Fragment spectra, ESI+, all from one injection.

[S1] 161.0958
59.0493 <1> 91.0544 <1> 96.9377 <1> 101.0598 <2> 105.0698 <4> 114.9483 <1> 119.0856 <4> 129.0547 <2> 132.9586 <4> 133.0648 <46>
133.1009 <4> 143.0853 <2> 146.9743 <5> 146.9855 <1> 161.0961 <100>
Composition C11H13O+; not identified further. It comes off at 12.0 min.
Peak assignments: 105.0698 C8H9+ loss of C3H4O; 119.0856 C9H11+ loss of C2H2O; 133.0648 C9H9O+ loss of C2H4; 133.1009 C10H13+ loss of CO; 143.0853 C11H11+ loss of H2O; 161.0961 C11H13O+ precursor

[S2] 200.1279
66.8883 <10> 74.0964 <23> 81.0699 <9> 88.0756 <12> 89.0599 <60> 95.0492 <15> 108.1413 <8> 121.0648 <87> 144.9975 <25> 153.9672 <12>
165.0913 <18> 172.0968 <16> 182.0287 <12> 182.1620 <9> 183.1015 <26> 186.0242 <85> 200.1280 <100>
Composition C10H18NO3+; not identified further. Likely class: Phenol ethers. It comes off at 12.1 min.
Peak assignments: 81.0699 C6H9+ loss of C4H9NO3; 89.0599 C4H9O2+ loss of C6H9NO; 95.0492 C6H7O+ loss of C4H11NO2; 121.0648 C8H9O+ loss of C2H9NO2; 165.0913 C10H13O2+ loss of H2O + NH3; 172.0968 C8H14NO3+ loss of C2H4; 183.1015 C10H15O3+ loss of NH3; 200.1280 C10H18NO3+ precursor

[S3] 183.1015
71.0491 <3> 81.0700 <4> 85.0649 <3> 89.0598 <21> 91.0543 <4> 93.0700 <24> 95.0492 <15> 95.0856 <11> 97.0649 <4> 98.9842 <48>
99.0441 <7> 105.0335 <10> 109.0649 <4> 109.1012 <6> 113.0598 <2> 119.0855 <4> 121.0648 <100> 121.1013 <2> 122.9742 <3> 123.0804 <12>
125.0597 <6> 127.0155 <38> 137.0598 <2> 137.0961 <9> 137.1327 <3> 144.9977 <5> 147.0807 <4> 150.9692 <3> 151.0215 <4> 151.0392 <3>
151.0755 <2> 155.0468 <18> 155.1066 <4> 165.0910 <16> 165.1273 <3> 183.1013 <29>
Ion C10H15O3+, likely [M+H]+ of C10H14O3; structure open. It comes off at 12.1 min.
Peak assignments: 81.0700 C6H9+ loss of C4H6O3; 89.0598 C4H9O2+ loss of C6H6O; 93.0700 C7H9+ loss of C3H6O3; 95.0492 C6H7O+ loss of C4H8O2; 95.0856 C7H11+ loss of C3H4O3; 99.0441 C5H7O2+ loss of C5H8O; 105.0335 C7H5O+ loss of C3H10O2; 109.1012 C8H13+ loss of C2H2O3; 121.0648 C8H9O+ loss of C2H6O2; 123.0804 C8H11O+ loss of C2H4O2; 125.0597 C7H9O2+ loss of C3H6O; 137.0961 C9H13O+ loss of CH2O2; 147.0807 C10H11O+ loss of 2 H2O; 165.0910 C10H13O2+ loss of H2O; 183.1013 C10H15O3+ precursor

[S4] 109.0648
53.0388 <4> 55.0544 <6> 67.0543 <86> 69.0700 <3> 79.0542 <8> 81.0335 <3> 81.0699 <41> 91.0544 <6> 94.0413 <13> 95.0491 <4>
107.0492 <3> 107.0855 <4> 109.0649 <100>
Composition C7H9O+; not identified further. It comes off at 12.1 min.
Peak assignments: 53.0388 C4H5+ loss of C3H4O; 55.0544 C4H7+ loss of C3H2O; 67.0543 C5H7+ loss of C2H2O; 79.0542 C6H7+ loss of CH2O; 81.0699 C6H9+ loss of CO; 91.0544 C7H7+ loss of H2O; 94.0413 C6H6O+•; 95.0491 C6H7O+ loss of CH2; 109.0649 C7H9O+ precursor

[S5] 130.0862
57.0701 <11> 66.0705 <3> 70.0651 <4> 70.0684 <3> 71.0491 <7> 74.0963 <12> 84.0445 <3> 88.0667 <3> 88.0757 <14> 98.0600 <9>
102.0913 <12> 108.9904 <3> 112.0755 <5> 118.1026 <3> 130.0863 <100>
Composition C6H12NO2+; not identified further. It comes off at 12.1 min.
Peak assignments: 57.0701 C4H9+ loss of C2H3NO2; 70.0651 C4H8N+ loss of C2H4O2; 71.0491 C4H7O+ loss of C2H5NO; 74.0963 C4H12N+ loss of C2O2; 84.0445 C4H6NO+ loss of C2H6O; 88.0757 C4H10NO+ loss of C2H2O; 98.0600 C5H8NO+ loss of CH4O; 102.0913 C5H12NO+ loss of CO; 112.0755 C6H10NO+ loss of H2O; 130.0863 C6H12NO2+ precursor

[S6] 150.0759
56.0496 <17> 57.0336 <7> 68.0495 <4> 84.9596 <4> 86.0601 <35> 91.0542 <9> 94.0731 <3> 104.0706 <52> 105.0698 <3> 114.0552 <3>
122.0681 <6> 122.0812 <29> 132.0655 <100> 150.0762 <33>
Ion C5H12NO4+, likely [M+H]+ of C5H11NO4; structure open. Likely class: Carboxylic acids and derivatives. It comes off at 12.1 min.
Structure candidates for C5H11NO4 [M+H]+, most likely first: 0.48 N-[1,3-dihydroxy-2-(hydroxymethyl)propan-2-yl]formamide, O=CNC(CO)(CO)CO; 0.10 N-(2,3,4-trihydroxybutyl)formamide, O=CNCC(O)C(O)CO; 0.42 other
Peak assignments: 56.0496 C3H6N+ loss of C2H6O4; 57.0336 C3H5O+ loss of C2H7NO3; 68.0495 C4H6N+ loss of CH6O4; 86.0601 C4H8NO+ loss of CH2O2 + H2O; 104.0706 C4H10NO2+ loss of CH2O2; 122.0812 C4H12NO3+ loss of CO; 132.0655 C5H10NO3+ loss of H2O; 150.0762 C5H12NO4+ precursor

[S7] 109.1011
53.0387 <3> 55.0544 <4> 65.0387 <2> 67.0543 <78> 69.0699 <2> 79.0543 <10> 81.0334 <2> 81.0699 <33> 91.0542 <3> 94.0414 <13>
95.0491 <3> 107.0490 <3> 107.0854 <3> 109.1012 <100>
Composition C8H13+; not identified further. It comes off at 12.1 min.
Peak assignments: 55.0544 C4H7+ loss of C4H6; 67.0543 C5H7+ loss of C3H6; 79.0543 C6H7+ loss of C2H6; 81.0699 C6H9+ loss of C2H4; 109.1012 C8H13+ precursor

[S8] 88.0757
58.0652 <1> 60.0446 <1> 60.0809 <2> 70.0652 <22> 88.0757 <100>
Ion C4H10NO+, likely [M+H]+ of C4H9NO; structure open. It comes off at 12.2 min.
Structure candidates for C4H9NO [M+H]+, most likely first: 0.28 3-ethylaziridin-2-ol, CCC1NC1O; 0.11 2-aminobut-3-en-2-ol, C=CC(C)(N)O; 0.09 3-amino-2-methylprop-2-en-1-ol, CC(=CN)CO; 0.06 2-(1-Aziridinyl)ethanol, OCCN1CC1; 0.46 other
Peak assignments: 60.0809 C3H10N+ loss of CO; 70.0652 C4H8N+ loss of H2O; 88.0757 C4H10NO+ precursor

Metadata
Acquired on: Q Exactive HF
Preparation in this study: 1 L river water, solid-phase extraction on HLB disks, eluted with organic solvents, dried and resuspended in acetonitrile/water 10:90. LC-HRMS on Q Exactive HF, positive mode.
Method: LC-HRMS Q Exactive HF, positive mode
Material: river surface water
Setting: river, Luxembourg monitoring
Extract: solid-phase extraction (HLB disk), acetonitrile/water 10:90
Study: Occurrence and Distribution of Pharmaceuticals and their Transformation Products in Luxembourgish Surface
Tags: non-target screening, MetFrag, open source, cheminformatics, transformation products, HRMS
